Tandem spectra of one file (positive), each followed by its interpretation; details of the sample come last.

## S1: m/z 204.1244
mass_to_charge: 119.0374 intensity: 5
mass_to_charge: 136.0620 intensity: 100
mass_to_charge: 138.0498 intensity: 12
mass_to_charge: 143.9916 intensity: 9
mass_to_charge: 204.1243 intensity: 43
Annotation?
C10H14N5+; most likely C10H13N5 as [M+H]+. No structure assigned. Likely class: Imidazopyrimidines. Observed at 1.7 min.
Annotated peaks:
  136.0620 = C5H6N5+
  204.1243 = C10H14N5+ (precursor)

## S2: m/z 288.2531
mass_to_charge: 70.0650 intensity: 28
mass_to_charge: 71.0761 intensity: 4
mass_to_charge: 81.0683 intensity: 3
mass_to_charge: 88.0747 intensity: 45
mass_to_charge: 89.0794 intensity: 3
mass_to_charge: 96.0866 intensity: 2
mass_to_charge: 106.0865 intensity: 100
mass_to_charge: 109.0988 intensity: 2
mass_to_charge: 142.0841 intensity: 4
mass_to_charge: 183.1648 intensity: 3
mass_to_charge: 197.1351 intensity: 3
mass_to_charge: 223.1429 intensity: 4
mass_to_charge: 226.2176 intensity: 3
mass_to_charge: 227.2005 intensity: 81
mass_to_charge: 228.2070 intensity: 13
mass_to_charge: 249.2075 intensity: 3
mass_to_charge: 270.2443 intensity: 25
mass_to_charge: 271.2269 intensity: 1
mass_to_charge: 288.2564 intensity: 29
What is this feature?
Lauryl diethanolamide, CCCCCCCCCCCC(=O)N(CCO)CCO or a close isomer (C16H33NO3, [M+H]+). Likely class: Fatty Acyls. Observed at 3.5 min.
Annotated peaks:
  70.0650 = C4H8N+
  88.0747 = C4H10NO+
  106.0865 = C4H12NO2+
  227.2005 = C14H27O2+
  270.2443 = C16H32NO2+
Ranked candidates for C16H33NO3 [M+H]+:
  15% Lauryl diethanolamide, CCCCCCCCCCCC(=O)N(CCO)CCO
  85% other

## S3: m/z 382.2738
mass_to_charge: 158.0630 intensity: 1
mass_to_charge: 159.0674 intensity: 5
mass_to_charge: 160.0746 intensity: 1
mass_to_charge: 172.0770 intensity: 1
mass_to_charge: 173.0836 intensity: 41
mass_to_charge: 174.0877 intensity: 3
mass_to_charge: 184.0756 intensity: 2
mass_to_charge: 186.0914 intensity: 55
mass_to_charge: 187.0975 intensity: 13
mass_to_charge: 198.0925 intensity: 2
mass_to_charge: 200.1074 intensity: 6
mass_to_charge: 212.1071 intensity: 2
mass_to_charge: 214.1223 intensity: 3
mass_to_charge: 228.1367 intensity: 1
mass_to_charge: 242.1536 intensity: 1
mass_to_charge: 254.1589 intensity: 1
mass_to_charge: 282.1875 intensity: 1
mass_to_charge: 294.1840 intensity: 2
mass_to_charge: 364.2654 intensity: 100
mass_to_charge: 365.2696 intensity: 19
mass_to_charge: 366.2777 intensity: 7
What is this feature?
C25H36NO2+; most likely C25H35NO2 as [M+H]+. No structure assigned. Likely class: Quinolines and derivatives. Observed at 3.6 min.
Annotated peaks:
  186.0914 = C12H12NO+
  200.1074 = C13H14NO+
  364.2654 = C25H34NO+

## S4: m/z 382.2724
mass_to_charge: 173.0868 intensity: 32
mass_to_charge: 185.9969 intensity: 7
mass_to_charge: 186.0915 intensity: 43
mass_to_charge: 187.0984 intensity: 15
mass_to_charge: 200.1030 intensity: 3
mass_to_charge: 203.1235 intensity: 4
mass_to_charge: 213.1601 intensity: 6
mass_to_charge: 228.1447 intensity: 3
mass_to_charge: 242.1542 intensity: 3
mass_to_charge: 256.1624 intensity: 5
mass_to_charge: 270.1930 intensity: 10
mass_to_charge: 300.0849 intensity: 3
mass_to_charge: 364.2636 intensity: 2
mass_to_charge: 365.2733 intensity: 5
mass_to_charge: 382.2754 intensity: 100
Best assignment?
Ion formula C25H36NO2+; adduct and structure open. Likely class: Quinolines and derivatives. Observed at 3.9 min.
Annotated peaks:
  186.0915 = C12H12NO+
  242.1542 = C16H20NO+
  364.2636 = C25H34NO+
  382.2754 = C25H36NO2+ (precursor)
Ranked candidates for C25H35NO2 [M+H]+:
  8% Cn1c(CCCCCC=CCC=CCCCCCO)cc(=O)c2ccccc21 (in silico)
  5% CCCCCC=CCC1OC1CCCCCc1cc(=O)c2ccccc2n1C (in silico)
  87% other

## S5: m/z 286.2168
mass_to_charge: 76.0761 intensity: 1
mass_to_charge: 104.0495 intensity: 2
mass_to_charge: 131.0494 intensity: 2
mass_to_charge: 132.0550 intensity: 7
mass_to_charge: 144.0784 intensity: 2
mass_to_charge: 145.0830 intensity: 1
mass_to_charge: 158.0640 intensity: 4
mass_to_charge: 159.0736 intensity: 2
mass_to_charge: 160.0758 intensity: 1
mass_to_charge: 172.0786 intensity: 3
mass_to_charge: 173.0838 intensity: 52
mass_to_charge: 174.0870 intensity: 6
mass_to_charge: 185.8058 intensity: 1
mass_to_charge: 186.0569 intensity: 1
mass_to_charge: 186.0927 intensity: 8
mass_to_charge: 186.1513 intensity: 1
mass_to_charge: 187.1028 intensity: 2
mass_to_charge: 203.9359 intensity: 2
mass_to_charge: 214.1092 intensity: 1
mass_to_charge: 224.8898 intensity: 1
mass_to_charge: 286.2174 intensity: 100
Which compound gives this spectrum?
C19H28NO+; most likely C19H27NO as [M+H]+. No structure assigned. Likely class: Quinolines and derivatives. Observed at 4.3 min.
Annotated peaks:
  104.0495 = C7H6N+
  186.0927 = C12H12NO+
  286.2174 = C19H28NO+ (precursor)
Ranked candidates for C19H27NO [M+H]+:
  30% 1-Methyl-2-nonylquinolin-4(1H)-one, CCCCCCCCCc1cc(=O)c2ccccc2n1C
  4% 1,3-dimethyl-2-octylquinolin-4-one, CCCCCCCCc1c(C)c(=O)c2ccccc2n1C
  66% other

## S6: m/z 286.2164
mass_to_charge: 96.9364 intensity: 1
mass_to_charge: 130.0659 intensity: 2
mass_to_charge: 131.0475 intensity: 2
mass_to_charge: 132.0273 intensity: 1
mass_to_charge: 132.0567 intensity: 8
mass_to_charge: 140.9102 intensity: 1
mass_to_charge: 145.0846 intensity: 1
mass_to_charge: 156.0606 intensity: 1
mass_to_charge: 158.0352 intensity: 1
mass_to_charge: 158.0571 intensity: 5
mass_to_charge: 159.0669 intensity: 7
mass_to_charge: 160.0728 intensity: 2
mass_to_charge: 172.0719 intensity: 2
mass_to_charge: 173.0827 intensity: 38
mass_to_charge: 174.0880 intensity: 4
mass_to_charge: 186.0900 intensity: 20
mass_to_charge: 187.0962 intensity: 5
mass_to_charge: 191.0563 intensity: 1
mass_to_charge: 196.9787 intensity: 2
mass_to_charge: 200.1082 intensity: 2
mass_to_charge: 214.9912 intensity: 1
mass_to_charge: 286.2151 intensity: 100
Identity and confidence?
C19H28NO+; most likely C19H27NO as [M+H]+. No structure assigned. Likely class: Quinolines and derivatives. Observed at 5.2 min.
Annotated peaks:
  130.0659 = C9H8N+
  131.0475 = C9H7O+
  186.0900 = C12H12NO+
  200.1082 = C13H14NO+
  286.2151 = C19H28NO+ (precursor)
Ranked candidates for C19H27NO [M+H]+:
  30% 1-Methyl-2-nonylquinolin-4(1H)-one, CCCCCCCCCc1cc(=O)c2ccccc2n1C
  4% 1,3-dimethyl-2-octylquinolin-4-one, CCCCCCCCc1c(C)c(=O)c2ccccc2n1C
  66% other

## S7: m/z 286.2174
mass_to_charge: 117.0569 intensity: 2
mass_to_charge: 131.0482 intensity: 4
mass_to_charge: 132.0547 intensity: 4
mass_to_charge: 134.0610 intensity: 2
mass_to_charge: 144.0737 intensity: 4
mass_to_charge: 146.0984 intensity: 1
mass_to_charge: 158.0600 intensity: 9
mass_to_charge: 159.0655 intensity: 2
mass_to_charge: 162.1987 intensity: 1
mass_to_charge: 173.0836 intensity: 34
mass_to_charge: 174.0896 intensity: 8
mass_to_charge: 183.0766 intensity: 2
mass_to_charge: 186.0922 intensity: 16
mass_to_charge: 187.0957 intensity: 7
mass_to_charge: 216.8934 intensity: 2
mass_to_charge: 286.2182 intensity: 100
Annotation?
C19H28NO+; most likely C19H27NO as [M+H]+. No structure assigned. Likely class: Quinolines and derivatives. Observed at 5.7 min.
Annotated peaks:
  131.0482 = C9H7O+
  134.0610 = C8H8NO+
  158.0600 = C10H8NO+
  186.0922 = C12H12NO+
  286.2182 = C19H28NO+ (precursor)
Ranked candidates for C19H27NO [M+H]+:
  30% 1-Methyl-2-nonylquinolin-4(1H)-one, CCCCCCCCCc1cc(=O)c2ccccc2n1C
  4% 1,3-dimethyl-2-octylquinolin-4-one, CCCCCCCCc1c(C)c(=O)c2ccccc2n1C
  66% other

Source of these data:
Mass spectrometer: Maxis II HD Bruker q-TOF
Study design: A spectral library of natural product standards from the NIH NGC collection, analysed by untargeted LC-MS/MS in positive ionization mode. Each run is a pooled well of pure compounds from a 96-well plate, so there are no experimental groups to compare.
Run type: standard
Material: 3-(3-methylbut-2-enyl)purin-6-amine
Title: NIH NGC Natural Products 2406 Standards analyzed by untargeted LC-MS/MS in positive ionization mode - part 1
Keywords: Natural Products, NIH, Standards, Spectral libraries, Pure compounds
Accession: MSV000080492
